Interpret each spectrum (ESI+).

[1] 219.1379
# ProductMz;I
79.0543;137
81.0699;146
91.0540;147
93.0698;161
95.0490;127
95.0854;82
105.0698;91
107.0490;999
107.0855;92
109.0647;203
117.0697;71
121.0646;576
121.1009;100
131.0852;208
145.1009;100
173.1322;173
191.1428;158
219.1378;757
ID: The ion is C14H19O2+. Eluted at 5.1 min.
Fragment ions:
219.1378 C14H19O2+ precursor
191.1428 C13H19O+
173.1322 C13H17+
145.1009 C11H13+
131.0852 C10H11+
121.0646 C8H9O+
117.0697 C9H9+
109.0647 C7H9O+
107.0855 C8H11+
107.0490 C7H7O+
105.0698 C8H9+
95.0854 C7H11+
95.0490 C6H7O+
93.0698 C7H9+
91.0540 C7H7+
81.0699 C6H9+
79.0543 C6H7+

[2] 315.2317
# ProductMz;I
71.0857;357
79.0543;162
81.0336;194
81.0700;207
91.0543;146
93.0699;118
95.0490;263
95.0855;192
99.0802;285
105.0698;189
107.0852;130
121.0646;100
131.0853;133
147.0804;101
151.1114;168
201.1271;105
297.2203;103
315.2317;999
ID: The ion is C21H31O2+. Eluted at 5.1 min.
Fragment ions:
315.2317 C21H31O2+ precursor
297.2203 C21H29O+
201.1271 C14H17O+
151.1114 C10H15O+
147.0804 C10H11O+
131.0853 C10H11+
121.0646 C8H9O+
107.0852 C8H11+
105.0698 C8H9+
99.0802 C6H11O+
95.0855 C7H11+
95.0490 C6H7O+
93.0699 C7H9+
91.0543 C7H7+
81.0700 C6H9+
81.0336 C5H5O+
79.0543 C6H7+
71.0857 C5H11+

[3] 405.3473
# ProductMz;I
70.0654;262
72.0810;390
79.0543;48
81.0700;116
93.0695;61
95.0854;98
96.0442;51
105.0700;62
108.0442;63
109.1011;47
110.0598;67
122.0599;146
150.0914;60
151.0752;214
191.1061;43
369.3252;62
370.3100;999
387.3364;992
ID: The ion is C25H45N2O2+. Eluted at 5.1 min.
Fragment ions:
387.3364 C25H43N2O+
370.3100 C25H40NO+
369.3252 C25H41N2+
191.1061 C12H15O2+
151.0752 C9H11O2+
150.0914 C9H12NO+
122.0599 C7H8NO+
110.0598 C6H8NO+
109.1011 C8H13+
108.0442 C6H6NO+
105.0700 C8H9+
96.0442 C5H6NO+
95.0854 C7H11+
93.0695 C7H9+
81.0700 C6H9+
79.0543 C6H7+
72.0810 C4H10N+
70.0654 C4H8N+

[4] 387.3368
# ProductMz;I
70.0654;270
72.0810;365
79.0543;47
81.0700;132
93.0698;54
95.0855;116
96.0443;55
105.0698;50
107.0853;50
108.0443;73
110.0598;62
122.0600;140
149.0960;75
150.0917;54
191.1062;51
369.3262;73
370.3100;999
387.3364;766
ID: The ion is C25H43N2O+. Co-elutes with scan 3, which gives this ion as a fragment: possibly formed in the source. Eluted at 5.1 min.
Fragment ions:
387.3364 C25H43N2O+ precursor
370.3100 C25H40NO+
369.3262 C25H41N2+
150.0917 C9H12NO+
149.0960 C10H13O+
122.0600 C7H8NO+
110.0598 C6H8NO+
108.0443 C6H6NO+
107.0853 C8H11+
105.0698 C8H9+
96.0443 C5H6NO+
95.0855 C7H11+
93.0698 C7H9+
81.0700 C6H9+
79.0543 C6H7+
72.0810 C4H10N+
70.0654 C4H8N+

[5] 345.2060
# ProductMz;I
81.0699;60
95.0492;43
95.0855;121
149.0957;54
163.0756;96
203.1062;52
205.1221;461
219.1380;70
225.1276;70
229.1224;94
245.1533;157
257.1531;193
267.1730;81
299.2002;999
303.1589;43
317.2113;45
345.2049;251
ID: C21H29O4+; most likely C21H28O4 as [M+H]+. No structure assigned. Eluted at 5.2 min.
Fragment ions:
345.2049 C21H29O4+ precursor
317.2113 C20H29O3+
303.1589 C18H23O4+
299.2002 C20H27O2+
257.1531 C17H21O2+
245.1533 C16H21O2+
229.1224 C15H17O2+
225.1276 C16H17O+
219.1380 C14H19O2+
205.1221 C13H17O2+
203.1062 C13H15O2+
163.0756 C10H11O2+
149.0957 C10H13O+
95.0855 C7H11+
95.0492 C6H7O+
81.0699 C6H9+

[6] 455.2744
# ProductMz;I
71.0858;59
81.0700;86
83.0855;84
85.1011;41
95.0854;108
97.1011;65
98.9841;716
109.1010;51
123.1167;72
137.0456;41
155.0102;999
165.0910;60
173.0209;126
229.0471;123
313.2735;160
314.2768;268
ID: C21H44O8P+; most likely C21H43O8P as [M+H]+. No structure assigned. Eluted at 5.2 min.
Fragment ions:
313.2735 C19H37O3+
229.0471 C6H14O7P+
173.0209 C3H10O6P+
165.0910 C10H13O2+
155.0102 C3H8O5P+
109.1010 C8H13+
98.9841 H4O4P+
97.1011 C7H13+
95.0854 C7H11+
85.1011 C6H13+
83.0855 C6H11+
81.0700 C6H9+
71.0858 C5H11+

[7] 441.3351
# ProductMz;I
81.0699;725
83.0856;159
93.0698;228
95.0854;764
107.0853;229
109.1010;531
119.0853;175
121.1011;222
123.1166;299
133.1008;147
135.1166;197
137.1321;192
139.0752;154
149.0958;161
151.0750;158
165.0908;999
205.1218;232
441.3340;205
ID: C29H45O3+; most likely C29H44O3 as [M+H]+. No structure assigned. Eluted at 5.2 min.
Fragment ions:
441.3340 C29H45O3+ precursor
205.1218 C13H17O2+
165.0908 C10H13O2+
151.0750 C9H11O2+
149.0958 C10H13O+
139.0752 C8H11O2+
137.1321 C10H17+
119.0853 C9H11+
109.1010 C8H13+
107.0853 C8H11+
95.0854 C7H11+
93.0698 C7H9+
83.0856 C6H11+
81.0699 C6H9+
Chance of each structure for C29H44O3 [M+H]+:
23% Vatiquinone, CC(C)=CCCC(C)=CCCC(C)=CCCC(C)(O)CCC1=C(C)C(=O)C(C)=C(C)C1=O
13% 13'-hydroxy-alpha-tocotrienol, CC(=CCCC(C)=CCCC(C)=CCCC1(C)CCc2c(C)c(O)c(C)c(C)c2O1)CO
6% CC(C)=CCCC(C)=CCCC(C)=CCCC1(C)CCc2c(CO)c(O)c(C)c(C)c2O1
58% other

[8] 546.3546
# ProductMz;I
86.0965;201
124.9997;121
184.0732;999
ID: lysophosphatidylcholine; LPC 20:3; C28H52NO7P; [M+H]+. Double-bond position and branching are not determined. Eluted at 5.2 min.
Fragment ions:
184.0732 C5H15NO4P+
124.9997 C2H6O4P+
86.0965 C5H12N+

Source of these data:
The study covers: Homo sapiens, Solanum lycopersicum
Instrument: Q Exactive
Study design: Benchmark dataset of mixtures of four extracts (human serum reference material, two human fecal samples, tomato seedling) combined at defined ratios. Runs were acquired on a Q Exactive under three chromatographic conditions to test ordination methods on gradients of sample proportions.
Preparation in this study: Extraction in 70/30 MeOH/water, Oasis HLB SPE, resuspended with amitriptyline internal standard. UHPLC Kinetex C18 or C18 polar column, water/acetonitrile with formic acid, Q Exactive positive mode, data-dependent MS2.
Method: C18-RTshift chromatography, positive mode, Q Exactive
Material: mixture of extracts
Extract: 70/30 methanol/water, SPE
Group: mixture percent fecal 1_fecal 2_tomato_serum: 75_0_0_25
Study: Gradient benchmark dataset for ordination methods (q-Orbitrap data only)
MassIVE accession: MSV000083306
